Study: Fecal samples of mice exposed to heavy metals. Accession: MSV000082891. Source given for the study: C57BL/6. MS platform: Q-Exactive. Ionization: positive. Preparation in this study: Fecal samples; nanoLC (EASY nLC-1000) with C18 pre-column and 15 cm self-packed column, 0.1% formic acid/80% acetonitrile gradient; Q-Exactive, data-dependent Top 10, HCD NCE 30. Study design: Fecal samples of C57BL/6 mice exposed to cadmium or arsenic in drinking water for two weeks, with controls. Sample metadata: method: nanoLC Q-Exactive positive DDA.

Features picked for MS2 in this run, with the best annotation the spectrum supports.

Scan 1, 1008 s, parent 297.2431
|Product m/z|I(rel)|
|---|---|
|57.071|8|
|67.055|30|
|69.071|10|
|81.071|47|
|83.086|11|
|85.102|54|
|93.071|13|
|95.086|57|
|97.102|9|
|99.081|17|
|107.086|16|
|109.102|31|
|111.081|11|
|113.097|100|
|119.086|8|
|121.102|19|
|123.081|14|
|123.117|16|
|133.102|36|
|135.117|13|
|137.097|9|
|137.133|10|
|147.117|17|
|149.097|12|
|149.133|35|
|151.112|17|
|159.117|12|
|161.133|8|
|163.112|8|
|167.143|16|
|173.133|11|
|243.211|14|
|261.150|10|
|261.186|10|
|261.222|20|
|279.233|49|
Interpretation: The ion is C18H33O3+. Estimated probability 1.00.
Fragment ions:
- 57.071 C4H9+
- 67.055 C5H7+
- 69.071 C5H9+
- 81.071 C6H9+
- 83.086 C6H11+
- 85.102 C6H13+
- 93.071 C7H9+
- 95.086 C7H11+
- 97.102 C7H13+
- 99.081 C6H11O+
- 107.086 C8H11+
- 109.102 C8H13+
- 111.081 C7H11O+
- 113.097 C7H13O+
- 119.086 C9H11+
- 121.102 C9H13+
- 123.081 C8H11O+
- 123.117 C9H15+
- 133.102 C10H13+
- 135.117 C10H15+
- 137.097 C9H13O+
- 137.133 C10H17+
- 147.117 C11H15+
- 149.097 C10H13O+
- 149.133 C11H17+
- 151.112 C10H15O+
- 159.117 C12H15+
- 161.133 C12H17+
- 163.112 C11H15O+
- 167.143 C11H19O+
- 243.211 C18H27+
- 261.222 C18H29O+
- 279.233 C18H31O2+

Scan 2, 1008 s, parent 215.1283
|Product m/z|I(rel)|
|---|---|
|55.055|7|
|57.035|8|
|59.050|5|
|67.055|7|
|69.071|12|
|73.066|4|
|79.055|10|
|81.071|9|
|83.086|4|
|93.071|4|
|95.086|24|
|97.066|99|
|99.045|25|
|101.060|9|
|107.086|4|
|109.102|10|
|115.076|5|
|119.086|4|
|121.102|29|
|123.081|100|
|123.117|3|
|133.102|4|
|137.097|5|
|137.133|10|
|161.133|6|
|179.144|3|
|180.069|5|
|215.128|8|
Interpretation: C11H19O4+; most likely C11H18O4 as [M+H]+. No structure assigned. Estimated probability 0.93.
Fragment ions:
- 55.055 C4H7+
- 57.035 C3H5O+
- 59.050 C3H7O+
- 67.055 C5H7+
- 69.071 C5H9+
- 79.055 C6H7+
- 81.071 C6H9+
- 95.086 C7H11+
- 97.066 C6H9O+
- 99.045 C5H7O2+
- 101.060 C5H9O2+
- 109.102 C8H13+
- 115.076 C6H11O2+
- 121.102 C9H13+
- 123.081 C8H11O+
- 133.102 C10H13+
- 137.097 C9H13O+
- 137.133 C10H17+
- 215.128 precursor

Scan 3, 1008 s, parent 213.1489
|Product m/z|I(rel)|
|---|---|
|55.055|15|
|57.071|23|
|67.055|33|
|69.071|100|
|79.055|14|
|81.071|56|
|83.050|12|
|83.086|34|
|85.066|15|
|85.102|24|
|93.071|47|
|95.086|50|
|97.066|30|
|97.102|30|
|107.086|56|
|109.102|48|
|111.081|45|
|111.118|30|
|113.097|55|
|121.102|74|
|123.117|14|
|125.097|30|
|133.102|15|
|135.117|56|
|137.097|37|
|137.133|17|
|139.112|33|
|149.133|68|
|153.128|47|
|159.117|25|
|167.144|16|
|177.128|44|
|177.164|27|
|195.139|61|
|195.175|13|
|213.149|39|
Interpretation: The ion is C12H21O3+. Estimated probability 1.00.
Fragment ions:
- 55.055 C4H7+
- 57.071 C4H9+
- 67.055 C5H7+
- 69.071 C5H9+
- 79.055 C6H7+
- 81.071 C6H9+
- 83.050 C5H7O+
- 83.086 C6H11+
- 85.066 C5H9O+
- 85.102 C6H13+
- 93.071 C7H9+
- 95.086 C7H11+
- 97.066 C6H9O+
- 97.102 C7H13+
- 107.086 C8H11+
- 109.102 C8H13+
- 111.081 C7H11O+
- 111.118 C8H15+
- 113.097 C7H13O+
- 121.102 C9H13+
- 123.117 C9H15+
- 125.097 C8H13O+
- 133.102 C10H13+
- 135.117 C10H15+
- 137.097 C9H13O+
- 137.133 C10H17+
- 139.112 C9H15O+
- 149.133 C11H17+
- 153.128 C10H17O+
- 159.117 C12H15+
- 167.144 C11H19O+
- 177.128 C12H17O+
- 195.139 C12H19O2+
- 213.149 precursor

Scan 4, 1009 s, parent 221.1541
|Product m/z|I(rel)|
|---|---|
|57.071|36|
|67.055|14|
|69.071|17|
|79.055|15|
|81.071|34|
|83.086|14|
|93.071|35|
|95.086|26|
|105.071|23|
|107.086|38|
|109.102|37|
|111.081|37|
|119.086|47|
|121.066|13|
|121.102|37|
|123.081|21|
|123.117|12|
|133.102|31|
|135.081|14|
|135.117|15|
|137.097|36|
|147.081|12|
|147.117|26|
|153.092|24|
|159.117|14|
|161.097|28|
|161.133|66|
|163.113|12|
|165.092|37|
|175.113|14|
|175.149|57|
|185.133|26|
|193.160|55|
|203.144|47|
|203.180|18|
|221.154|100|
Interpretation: The ion is C14H21O2+. Estimated probability 1.00.
Fragment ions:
- 57.071 C4H9+
- 67.055 C5H7+
- 69.071 C5H9+
- 79.055 C6H7+
- 81.071 C6H9+
- 83.086 C6H11+
- 93.071 C7H9+
- 95.086 C7H11+
- 105.071 C8H9+
- 107.086 C8H11+
- 109.102 C8H13+
- 111.081 C7H11O+
- 119.086 C9H11+
- 121.066 C8H9O+
- 121.102 C9H13+
- 123.081 C8H11O+
- 123.117 C9H15+
- 133.102 C10H13+
- 135.081 C9H11O+
- 135.117 C10H15+
- 137.097 C9H13O+
- 147.081 C10H11O+
- 147.117 C11H15+
- 153.092 C9H13O2+
- 159.117 C12H15+
- 161.097 C11H13O+
- 161.133 C12H17+
- 163.113 C11H15O+
- 165.092 C10H13O2+
- 175.113 C12H15O+
- 175.149 C13H19+
- 185.133 C14H17+
- 193.160 C13H21O+
- 203.144 C14H19O+
- 221.154 precursor

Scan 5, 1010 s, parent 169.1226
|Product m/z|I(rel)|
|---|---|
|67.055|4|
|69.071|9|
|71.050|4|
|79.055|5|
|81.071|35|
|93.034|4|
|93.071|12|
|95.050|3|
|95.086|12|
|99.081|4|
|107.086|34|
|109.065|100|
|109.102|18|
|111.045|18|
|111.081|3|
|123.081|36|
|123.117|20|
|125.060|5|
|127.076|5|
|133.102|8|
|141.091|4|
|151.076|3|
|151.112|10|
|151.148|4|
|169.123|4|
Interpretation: The ion is C10H17O2+. Estimated probability 1.00.
Fragment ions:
- 69.071 C5H9+
- 71.050 C4H7O+
- 79.055 C6H7+
- 81.071 C6H9+
- 93.071 C7H9+
- 95.086 C7H11+
- 107.086 C8H11+
- 109.065 C7H9O+
- 109.102 C8H13+
- 111.045 C6H7O2+
- 123.081 C8H11O+
- 123.117 C9H15+
- 125.060 C7H9O2+
- 127.076 C7H11O2+
- 133.102 C10H13+
- 151.112 C10H15O+
- 169.123 precursor

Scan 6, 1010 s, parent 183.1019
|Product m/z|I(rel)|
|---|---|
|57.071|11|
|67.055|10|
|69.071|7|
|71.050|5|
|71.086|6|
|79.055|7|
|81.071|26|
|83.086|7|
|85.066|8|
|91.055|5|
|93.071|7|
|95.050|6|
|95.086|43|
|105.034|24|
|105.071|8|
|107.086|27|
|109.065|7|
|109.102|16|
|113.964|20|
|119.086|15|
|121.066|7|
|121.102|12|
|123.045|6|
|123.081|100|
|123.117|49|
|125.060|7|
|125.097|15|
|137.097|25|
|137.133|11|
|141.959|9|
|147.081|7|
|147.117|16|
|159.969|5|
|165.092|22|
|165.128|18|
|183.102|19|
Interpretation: C10H15O3+; most likely C10H14O3 as [M+H]+. No structure assigned. Estimated probability 0.82.
Fragment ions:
- 57.071 C4H9+
- 67.055 C5H7+
- 69.071 C5H9+
- 71.050 C4H7O+
- 71.086 C5H11+
- 79.055 C6H7+
- 81.071 C6H9+
- 83.086 C6H11+
- 85.066 C5H9O+
- 91.055 C7H7+
- 93.071 C7H9+
- 95.050 C6H7O+
- 95.086 C7H11+
- 105.034 C7H5O+
- 105.071 C8H9+
- 107.086 C8H11+
- 109.065 C7H9O+
- 109.102 C8H13+
- 119.086 C9H11+
- 121.066 C8H9O+
- 121.102 C9H13+
- 123.045 C7H7O2+
- 123.081 C8H11O+
- 125.060 C7H9O2+
- 125.097 C8H13O+
- 137.097 C9H13O+
- 147.081 C10H11O+
- 165.092 C10H13O2+
- 183.102 precursor

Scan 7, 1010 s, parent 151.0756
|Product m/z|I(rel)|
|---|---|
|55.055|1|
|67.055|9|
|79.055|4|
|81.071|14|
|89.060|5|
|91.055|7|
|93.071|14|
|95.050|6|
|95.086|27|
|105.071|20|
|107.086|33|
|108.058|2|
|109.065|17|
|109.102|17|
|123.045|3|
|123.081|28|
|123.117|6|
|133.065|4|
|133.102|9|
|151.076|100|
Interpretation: The ion is C9H11O2+. Estimated probability 1.00.
Fragment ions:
- 67.055 C5H7+
- 79.055 C6H7+
- 81.071 C6H9+
- 91.055 C7H7+
- 93.071 C7H9+
- 95.050 C6H7O+
- 95.086 C7H11+
- 105.071 C8H9+
- 107.086 C8H11+
- 109.065 C7H9O+
- 123.045 C7H7O2+
- 123.081 C8H11O+
- 133.065 C9H9O+
- 151.076 precursor

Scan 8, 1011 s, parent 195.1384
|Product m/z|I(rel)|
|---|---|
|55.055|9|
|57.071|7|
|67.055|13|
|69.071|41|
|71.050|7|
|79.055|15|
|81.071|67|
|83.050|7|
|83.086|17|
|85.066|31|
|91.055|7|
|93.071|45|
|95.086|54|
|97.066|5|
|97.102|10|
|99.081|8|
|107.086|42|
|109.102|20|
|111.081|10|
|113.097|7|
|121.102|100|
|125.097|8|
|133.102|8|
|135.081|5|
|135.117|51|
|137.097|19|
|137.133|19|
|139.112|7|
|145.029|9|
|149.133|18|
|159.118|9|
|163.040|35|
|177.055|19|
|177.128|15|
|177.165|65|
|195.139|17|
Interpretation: The ion is C12H19O2+. Estimated probability 0.99. Co-elutes with 3, which gives this ion as a fragment: possibly formed in the source.
Fragment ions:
- 55.055 C4H7+
- 57.071 C4H9+
- 67.055 C5H7+
- 69.071 C5H9+
- 71.050 C4H7O+
- 79.055 C6H7+
- 81.071 C6H9+
- 83.050 C5H7O+
- 83.086 C6H11+
- 85.066 C5H9O+
- 91.055 C7H7+
- 93.071 C7H9+
- 95.086 C7H11+
- 97.066 C6H9O+
- 97.102 C7H13+
- 99.081 C6H11O+
- 107.086 C8H11+
- 109.102 C8H13+
- 111.081 C7H11O+
- 113.097 C7H13O+
- 121.102 C9H13+
- 125.097 C8H13O+
- 133.102 C10H13+
- 135.081 C9H11O+
- 135.117 C10H15+
- 137.097 C9H13O+
- 137.133 C10H17+
- 139.112 C9H15O+
- 149.133 C11H17+
- 159.118 C12H15+
- 177.128 C12H17O+
- 195.139 precursor
